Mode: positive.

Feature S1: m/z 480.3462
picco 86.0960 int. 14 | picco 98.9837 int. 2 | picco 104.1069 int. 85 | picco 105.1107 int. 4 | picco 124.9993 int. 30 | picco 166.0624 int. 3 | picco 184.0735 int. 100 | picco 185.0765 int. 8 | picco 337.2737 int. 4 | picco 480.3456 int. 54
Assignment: Likely formula C24H50NO6P ([M+H]+, ion C24H51NO6P+). Estimated probability 0.98. Eluted at 406 s.
Assigned peaks: m/z 480.3456 C24H51NO6P+ (precursor) | m/z 337.2737 C21H37O3+ | m/z 184.0735 C5H15NO4P+ | m/z 124.9993 C2H6O4P+ | m/z 104.1069 C5H14NO+ | m/z 86.0960 C5H12N+

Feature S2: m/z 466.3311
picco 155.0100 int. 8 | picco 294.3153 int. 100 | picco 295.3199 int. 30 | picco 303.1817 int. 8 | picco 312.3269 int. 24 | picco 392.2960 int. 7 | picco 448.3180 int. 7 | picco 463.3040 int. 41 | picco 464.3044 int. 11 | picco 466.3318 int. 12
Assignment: Likely formula C23H48NO6P ([M+H]+, ion C23H49NO6P+). Estimated probability 0.95. Eluted at 463 s.
Assigned peaks: m/z 466.3318 C23H49NO6P+ (precursor) | m/z 448.3180 C23H47NO5P+ | m/z 312.3269 C20H42NO+ | m/z 294.3153 C20H40N+ | m/z 155.0100 C3H8O5P+
Ranked candidates for C23H48NO6P [M+H]+: CCCCCCCCC=CCCCCCCCCNCCOP(=O)(O)OCC(O)CO (in silico): 0.09 | not listed: 0.91

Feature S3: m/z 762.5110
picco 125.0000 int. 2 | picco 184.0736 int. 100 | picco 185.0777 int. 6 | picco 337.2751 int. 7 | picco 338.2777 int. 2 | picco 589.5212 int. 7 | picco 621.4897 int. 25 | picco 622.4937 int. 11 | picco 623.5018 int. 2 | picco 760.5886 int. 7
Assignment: Composition C43H73NO8P+; not identified further. Likely class: Glycerophospholipids. Estimated probability 0.98. Eluted at 602 s.
Assigned peaks: m/z 621.4897 C41H65O4+ | m/z 184.0736 C5H15NO4P+

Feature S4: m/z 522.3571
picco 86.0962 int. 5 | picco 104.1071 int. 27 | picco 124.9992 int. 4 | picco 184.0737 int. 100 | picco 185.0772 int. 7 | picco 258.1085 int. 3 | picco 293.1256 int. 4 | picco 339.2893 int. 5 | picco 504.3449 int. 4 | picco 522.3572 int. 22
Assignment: LPC 18:1, C26H52NO7P, [M+H]+; lysophosphatidylcholine by its class-specific fragments. Eluted at 432 s.
Assigned peaks: m/z 522.3572 C26H53NO7P+ (precursor) | m/z 504.3449 C26H51NO6P+ | m/z 339.2893 C21H39O3+ | m/z 184.0737 C5H15NO4P+ | m/z 124.9992 C2H6O4P+ | m/z 104.1071 C5H14NO+ | m/z 86.0962 C5H12N+

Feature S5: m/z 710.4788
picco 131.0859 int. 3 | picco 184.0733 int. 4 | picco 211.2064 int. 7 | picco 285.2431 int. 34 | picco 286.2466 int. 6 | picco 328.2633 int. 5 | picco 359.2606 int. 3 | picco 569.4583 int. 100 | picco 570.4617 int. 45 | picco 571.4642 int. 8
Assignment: Fragments are those of a phosphatidylethanolamine. Mass fits PE 34:5, C39H68NO8P, as [M+H]+. Sum composition; the individual chains are not resolved. Eluted at 588 s.
Assigned peaks: m/z 569.4583 C37H61O4+ | m/z 328.2633 C22H34NO+ | m/z 285.2431 C17H33O3+ | m/z 211.2064 C14H27O+

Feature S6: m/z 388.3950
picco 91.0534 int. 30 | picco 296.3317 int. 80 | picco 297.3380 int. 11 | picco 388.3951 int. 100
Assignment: [M]+ of C27H50N: N-Benzyldimethylstearyl ammonium, CCCCCCCCCCCCCCCCCC[N+](C)(C)Cc1ccccc1, or an isomer much like it. Likely class: Benzene and substituted derivatives. Estimated probability 0.96. Eluted at 540 s.
Assigned peaks: m/z 388.3951 C27H50N+ (precursor) | m/z 296.3317 C20H42N+ | m/z 91.0534 C7H7+
Ranked candidates for C27H50N [M]+: N-Benzyldimethylstearyl ammonium, CCCCCCCCCCCCCCCCCC[N+](C)(C)Cc1ccccc1: 0.96 | not listed: 0.04

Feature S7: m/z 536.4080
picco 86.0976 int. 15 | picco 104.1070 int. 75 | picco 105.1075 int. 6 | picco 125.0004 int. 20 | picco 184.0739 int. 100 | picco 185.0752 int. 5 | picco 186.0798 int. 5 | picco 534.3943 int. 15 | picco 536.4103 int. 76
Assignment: No annotation. Eluted at 478 s.

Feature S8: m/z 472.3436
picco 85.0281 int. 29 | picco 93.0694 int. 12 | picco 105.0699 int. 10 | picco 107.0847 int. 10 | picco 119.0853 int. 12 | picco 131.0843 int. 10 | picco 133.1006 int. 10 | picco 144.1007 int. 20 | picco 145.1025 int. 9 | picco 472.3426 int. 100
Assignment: Composition C29H46NO4+; not identified further. Estimated probability 1.00. Eluted at 429 s.
Assigned peaks: m/z 472.3426 C29H46NO4+ (precursor) | m/z 144.1007 C7H14NO2+ | m/z 133.1006 C10H13+ | m/z 131.0843 C10H11+ | m/z 119.0853 C9H11+ | m/z 107.0847 C8H11+ | m/z 105.0699 C8H9+ | m/z 93.0694 C7H9+ | m/z 85.0281 C4H5O2+

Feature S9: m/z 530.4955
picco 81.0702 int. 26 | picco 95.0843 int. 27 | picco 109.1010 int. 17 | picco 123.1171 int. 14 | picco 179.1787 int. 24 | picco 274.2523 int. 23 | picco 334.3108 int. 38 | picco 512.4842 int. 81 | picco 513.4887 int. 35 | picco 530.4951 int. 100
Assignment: Formula only (level 4): ion C35H64NO2+; adduct uncertain. Eluted at 590 s.
Assigned peaks: m/z 530.4951 C35H64NO2+ (precursor) | m/z 512.4842 C35H62NO+ | m/z 334.3108 C22H40NO+ | m/z 274.2523 C19H32N+ | m/z 179.1787 C13H23+ | m/z 123.1171 C9H15+ | m/z 109.1010 C8H13+ | m/z 95.0843 C7H11+ | m/z 81.0702 C6H9+

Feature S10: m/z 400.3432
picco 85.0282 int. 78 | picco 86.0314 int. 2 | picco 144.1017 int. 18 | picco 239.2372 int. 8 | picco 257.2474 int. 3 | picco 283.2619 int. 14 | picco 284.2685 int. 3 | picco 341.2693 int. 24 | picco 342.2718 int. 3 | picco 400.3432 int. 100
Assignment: Fragments are those of a acylcarnitine. Mass fits CAR 16:0, C23H45NO4, as [M+H]+. Branching and the place of the chain on the backbone are not determined. Eluted at 443 s.
Assigned peaks: m/z 400.3432 C23H46NO4+ (precursor) | m/z 341.2693 C20H37O4+ | m/z 283.2619 C18H35O2+ | m/z 257.2474 C16H33O2+ | m/z 239.2372 C16H31O+ | m/z 144.1017 C7H14NO2+ | m/z 85.0282 C4H5O2+

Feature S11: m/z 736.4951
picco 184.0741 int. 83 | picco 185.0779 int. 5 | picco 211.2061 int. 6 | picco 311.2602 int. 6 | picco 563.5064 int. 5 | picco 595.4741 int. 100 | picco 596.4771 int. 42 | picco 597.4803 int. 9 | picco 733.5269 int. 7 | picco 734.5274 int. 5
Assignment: Composition C41H71NO8P+; not identified further. Estimated probability 0.99. Eluted at 604 s.
Assigned peaks: m/z 595.4741 C39H63O4+ | m/z 211.2061 C14H27O+ | m/z 184.0741 C12H10NO+

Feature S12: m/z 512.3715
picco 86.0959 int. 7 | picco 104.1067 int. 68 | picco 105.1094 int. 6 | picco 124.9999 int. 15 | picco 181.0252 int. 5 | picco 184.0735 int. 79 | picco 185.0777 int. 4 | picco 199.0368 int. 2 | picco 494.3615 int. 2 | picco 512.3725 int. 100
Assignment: Composition C25H55NO7P+; not identified further. Likely class: Glycerophospholipids. Estimated probability 0.99. Eluted at 416 s.
Assigned peaks: m/z 512.3725 C25H55NO7P+ (precursor) | m/z 184.0735 C5H15NO4P+ | m/z 181.0252 C5H10O5P+ | m/z 124.9999 C2H6O4P+ | m/z 104.1067 C5H14NO+ | m/z 86.0959 C5H12N+

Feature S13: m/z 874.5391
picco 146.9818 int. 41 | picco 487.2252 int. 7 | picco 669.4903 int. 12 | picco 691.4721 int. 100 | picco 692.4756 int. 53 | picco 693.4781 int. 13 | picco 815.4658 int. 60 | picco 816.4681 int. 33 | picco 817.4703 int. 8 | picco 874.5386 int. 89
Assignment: [M+Na]+ of PC 42:11, C50H78NO8P. Estimated probability 0.97. Eluted at 595 s.
Assigned peaks: m/z 874.5386 C50H78NNaO8P+ (precursor) | m/z 816.4681 C47H70NaO8P+• | m/z 487.2252 C27H36O6P+ | m/z 146.9818 C2H5NaO4P+

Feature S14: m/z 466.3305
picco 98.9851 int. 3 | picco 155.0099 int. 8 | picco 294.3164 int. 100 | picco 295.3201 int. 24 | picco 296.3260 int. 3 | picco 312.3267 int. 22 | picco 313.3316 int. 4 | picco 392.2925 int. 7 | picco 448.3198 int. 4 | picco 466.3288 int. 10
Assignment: Likely formula C23H48NO6P ([M+H]+, ion C23H49NO6P+). Estimated probability 0.98. Eluted at 468 s.
Assigned peaks: m/z 466.3288 C23H49NO6P+ (precursor) | m/z 392.2925 C20H43NO4P+ | m/z 312.3267 C20H42NO+ | m/z 294.3164 C20H40N+ | m/z 155.0099 C3H8O5P+
Ranked candidates for C23H48NO6P [M+H]+: CCCCCCCCC=CCCCCCCCCNCCOP(=O)(O)OCC(O)CO (in silico): 0.09 | not listed: 0.91

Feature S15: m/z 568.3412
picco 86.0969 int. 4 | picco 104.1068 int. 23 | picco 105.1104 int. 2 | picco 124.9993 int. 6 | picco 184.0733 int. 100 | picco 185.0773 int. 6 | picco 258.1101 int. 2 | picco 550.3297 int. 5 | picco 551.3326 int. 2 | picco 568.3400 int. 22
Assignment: Lipid: LPC 22:6 (C30H50NO7P, [M+H]+). The chain is known only by its carbons and double bonds. Eluted at 411 s.
Assigned peaks: m/z 568.3400 C30H51NO7P+ (precursor) | m/z 550.3297 C30H49NO6P+ | m/z 184.0733 C5H15NO4P+ | m/z 124.9993 C2H6O4P+ | m/z 104.1068 C5H14NO+

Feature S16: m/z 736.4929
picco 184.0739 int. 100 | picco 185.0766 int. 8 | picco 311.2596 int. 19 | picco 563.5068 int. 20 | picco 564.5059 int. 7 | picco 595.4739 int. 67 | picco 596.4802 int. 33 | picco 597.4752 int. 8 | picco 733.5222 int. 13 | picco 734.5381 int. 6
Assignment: Composition C41H71NO8P+; not identified further. Estimated probability 1.00. Eluted at 596 s.
Assigned peaks: m/z 595.4739 C39H63O4+ | m/z 563.5068 C39H65NO+• | m/z 311.2596 C22H33N+• | m/z 184.0739 C5H15NO4P+

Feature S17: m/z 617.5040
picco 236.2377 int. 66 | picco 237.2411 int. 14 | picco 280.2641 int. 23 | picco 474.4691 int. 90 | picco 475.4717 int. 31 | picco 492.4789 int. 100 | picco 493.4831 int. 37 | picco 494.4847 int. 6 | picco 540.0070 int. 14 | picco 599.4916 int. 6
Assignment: Likely formula C34H69N2O5P ([M+H]+, ion C34H70N2O5P+). Likely class: Sphingolipids. Estimated probability 0.96. Eluted at 569 s.
Assigned peaks: m/z 599.4916 C34H68N2O4P+ | m/z 492.4789 C32H62NO2+ | m/z 280.2641 C18H34NO+ | m/z 236.2377 C16H30N+
Ranked candidates for C34H69N2O5P [M+H]+: CCCCCCCCCCCC=CC(O)C(COP(=O)(O)CCN)NC(=O)CCCCCCCCCCCCCCC (in silico): 0.22 | not listed: 0.78

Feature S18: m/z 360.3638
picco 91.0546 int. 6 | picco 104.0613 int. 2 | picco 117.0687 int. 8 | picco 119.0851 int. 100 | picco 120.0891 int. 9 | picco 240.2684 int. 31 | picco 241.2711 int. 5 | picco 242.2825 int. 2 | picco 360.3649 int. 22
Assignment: Composition C25H46N+; not identified further. Likely class: Benzene and substituted derivatives. Estimated probability 0.99. Eluted at 478 s.
Assigned peaks: m/z 360.3649 C25H46N+ (precursor) | m/z 240.2684 C16H34N+ | m/z 119.0851 C9H11+ | m/z 117.0687 C9H9+ | m/z 91.0546 C7H7+

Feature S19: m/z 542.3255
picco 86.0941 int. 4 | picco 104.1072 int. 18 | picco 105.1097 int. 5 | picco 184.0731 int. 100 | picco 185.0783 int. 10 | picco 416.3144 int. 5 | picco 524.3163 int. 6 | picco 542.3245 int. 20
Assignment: Level 3: LPC 20:5 | C28H48NO7P | [M+H]+. Double-bond position and branching are not determined. Eluted at 395 s.
Assigned peaks: m/z 542.3245 C28H49NO7P+ (precursor) | m/z 416.3144 C26H42NO3+ | m/z 184.0731 C5H15NO4P+ | m/z 104.1072 C5H14NO+

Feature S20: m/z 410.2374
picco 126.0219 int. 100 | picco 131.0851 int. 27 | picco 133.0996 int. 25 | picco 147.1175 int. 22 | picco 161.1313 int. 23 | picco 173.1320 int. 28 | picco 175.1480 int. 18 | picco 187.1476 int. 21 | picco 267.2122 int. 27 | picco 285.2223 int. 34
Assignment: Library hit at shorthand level: FA 20:5 amide of taurine | C22H35NO4S | [M+H]+. Eluted at 399 s.
Assigned peaks: m/z 267.2122 C17H31S+ | m/z 187.1476 C14H19+ | m/z 175.1480 C13H19+ | m/z 173.1320 C13H17+ | m/z 161.1313 C12H17+ | m/z 131.0851 C10H11+ | m/z 126.0219 C2H8NO3S+

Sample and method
Source given for the study: food metagenome
Acquired on: maXis
Extract: ethanol-water
Material: food
Method: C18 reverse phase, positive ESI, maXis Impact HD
Study: GFOP - Food - Plate1-26;28
